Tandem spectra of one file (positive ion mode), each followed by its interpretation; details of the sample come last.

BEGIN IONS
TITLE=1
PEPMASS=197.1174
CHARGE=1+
81.0700 7 C6H9+
91.0545 13 C7H7+
93.0699 10 C7H9+
95.0493 9 C6H7O+
105.0696 9 C8H9+ (C3H8O3 lost)
107.0856 33 C8H11+ (C3H6O3 lost)
109.0649 17 C7H9O+ (C4H8O2 lost)
119.0856 7 C9H11+ (C2H6O3 lost)
123.0805 7
133.1012 36
135.1169 52 C10H15+ (CH2O3 lost)
137.0600 26 C8H9O2+ (C3H8O lost)
137.0960 10 C9H13O+ (C2H4O2 lost)
151.1119 7 C10H15O+ (CH2O2 lost)
161.0961 30 C11H13O+ (2 H2O lost)
165.0547 10
179.1068 100 C11H15O2+ (H2O lost)
197.1172 90 precursor
END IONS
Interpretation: [M+H]+ of Loliolide (C11H16O3); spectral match. CC1(C)CC(O)CC2(C)OC(=O)C=C12. (Benzofurans). It comes off at 13.8 min.

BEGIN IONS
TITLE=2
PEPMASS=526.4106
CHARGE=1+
81.0702 22 C6H9+
83.0857 17 C6H11+
95.0855 32 C7H11+
97.1013 24 C7H13+
109.1014 23 C8H13+
111.1169 17 C8H15+
121.1011 14
127.1116 21 C8H15O+
133.1012 48
147.1169 42 C11H15+
151.1118 41 C10H15O+
161.1327 16 C12H17+
217.1954 63 C16H25+
225.1482 26 C13H21O3+
235.2061 58 C16H27O+
253.2168 34 C16H29O2+
271.2271 100 C16H31O3+
285.2423 26 C17H33O3+
END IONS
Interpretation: Best ion formula, uncertain: C30H56NO6+. (p = 0.81). It comes off at 12.1 min.

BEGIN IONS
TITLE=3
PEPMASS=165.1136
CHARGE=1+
83.0606 100 C4H7N2+ (C4H6N2 lost)
107.0605 39 C6H7N2+ (C2H6N2 lost)
123.0918 2
124.0871 85 C6H10N3+ (C2H3N lost)
148.0870 27 C8H10N3+ (NH3 lost)
165.1138 41 precursor
END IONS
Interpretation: The ion is C8H13N4+. (p = 1.00). It comes off at 13.0 min.

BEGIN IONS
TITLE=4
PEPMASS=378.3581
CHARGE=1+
83.0859 6 C6H11+
85.1014 100 C6H13+
91.8886 3
97.1013 5 C7H13+
99.1169 10 C7H15+
103.0757 3
103.1343 3
111.1171 5 C8H15+
113.1328 7 C8H17+
117.0910 19 C6H13O2+
127.1483 5 C9H19+
179.1278 11 C8H19O4+
183.2112 6 C13H27+
241.2529 12
299.2942 8 C19H39O2+ (C2H9NO2 lost)
325.2366 3
361.3332 7
375.1765 3
END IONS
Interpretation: Likely formula C21H44O4 ([M+NH4]+, ion C21H48NO4+). Class: Organooxygen compounds. (p = 0.97). It comes off at 11.4 min.

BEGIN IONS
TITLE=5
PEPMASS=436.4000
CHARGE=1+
85.1013 100 C6H13+
89.0598 11
97.1012 5 C7H13+
99.1169 14 C7H15+
103.0754 14 C5H11O2+
113.1319 6 C8H17+
117.0910 22 C6H13O2+
133.0862 7
149.0236 9
161.1175 5 C8H17O3+
183.2111 5 C13H27+
241.2522 7
279.3294 4
299.2931 12
315.9258 6
315.9654 5
315.9989 7
419.3740 19 C24H51O5+ (NH3 lost)
END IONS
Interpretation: Likely formula C24H50O5 ([M+NH4]+, ion C24H54NO5+). Class: Organooxygen compounds. (p = 0.97). It comes off at 11.7 min.
Candidates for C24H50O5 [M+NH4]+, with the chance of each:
0.07 CCCCCCCCCCCCCOCC(C)OCC(C)OCC(C)OCCO (in silico)
0.06 CCCCCCCCCCCCCOCC(C)OCC(C)OCCOCCOC (in silico)
0.87 something else

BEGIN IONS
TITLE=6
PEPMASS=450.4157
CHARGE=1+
81.0701 4
85.1014 100 C6H13+
97.1014 6 C7H13+
99.1171 11 C7H15+
111.1173 7 C8H15+
113.1325 9 C8H17+
117.0913 34 C6H13O2+
125.1330 4 C9H17+
127.1479 5 C9H19+
162.1926 4
175.1332 8 C9H19O3+
183.2116 5 C13H27+
232.2829 4
241.2524 13 C16H33O+
299.2950 13
315.9344 6
315.9749 5
433.3888 14 C25H53O5+ (NH3 lost)
END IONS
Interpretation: Likely formula C25H52O5 ([M+NH4]+, ion C25H56NO5+). Class: Organooxygen compounds. (p = 0.97). It comes off at 12.0 min.
Candidates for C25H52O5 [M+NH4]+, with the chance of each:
0.17 CCCCCCCCCCCCCOCC(C)OCC(C)OCC(C)OCC(C)O (in silico)
0.03 CC(C)CCCCCCCCCCOCC(C)OCC(C)OCC(C)OCC(C)O (in silico)
0.80 something else

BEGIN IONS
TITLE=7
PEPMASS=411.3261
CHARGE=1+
81.0699 6 C6H9+
93.0698 5 C7H9+
95.0855 6 C7H11+
97.0648 4 C6H9O+
107.0855 6 C8H11+
109.1013 3 C8H13+
111.1169 19 C8H15+
133.1012 10
173.0961 11 C12H13O+
187.1120 3 C13H15O+
203.1074 5 C13H15O2+
205.1233 7 C13H17O2+
245.2266 4 C18H29+
268.1823 6 C19H24O+•
285.1845 4 C19H25O2+
300.2087 22 C20H28O2+•
379.2975 3
411.3263 100 precursor
END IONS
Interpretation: The ion is C28H43O2+. Class: Steroids and steroid derivatives. (p = 1.00). It comes off at 12.8 min.

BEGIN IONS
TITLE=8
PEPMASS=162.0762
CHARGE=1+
116.0707 100 C5H10NO2+ (CH2O2 lost)
144.0658 9 C6H10NO3+ (H2O lost)
162.0766 22 precursor
END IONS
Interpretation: Likely formula C6H11NO4 ([M+H]+, ion C6H12NO4+). (p = 0.89). It comes off at 13.0 min.

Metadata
Source: Pseudo-nitzschia cuspidata
Acquired on: Q Exactive
This injection: treatment: jasmonic acid; method: Q Exactive
Dataset: 220420 PcuspJA EnvMetabOrbi
Tags: Ocean
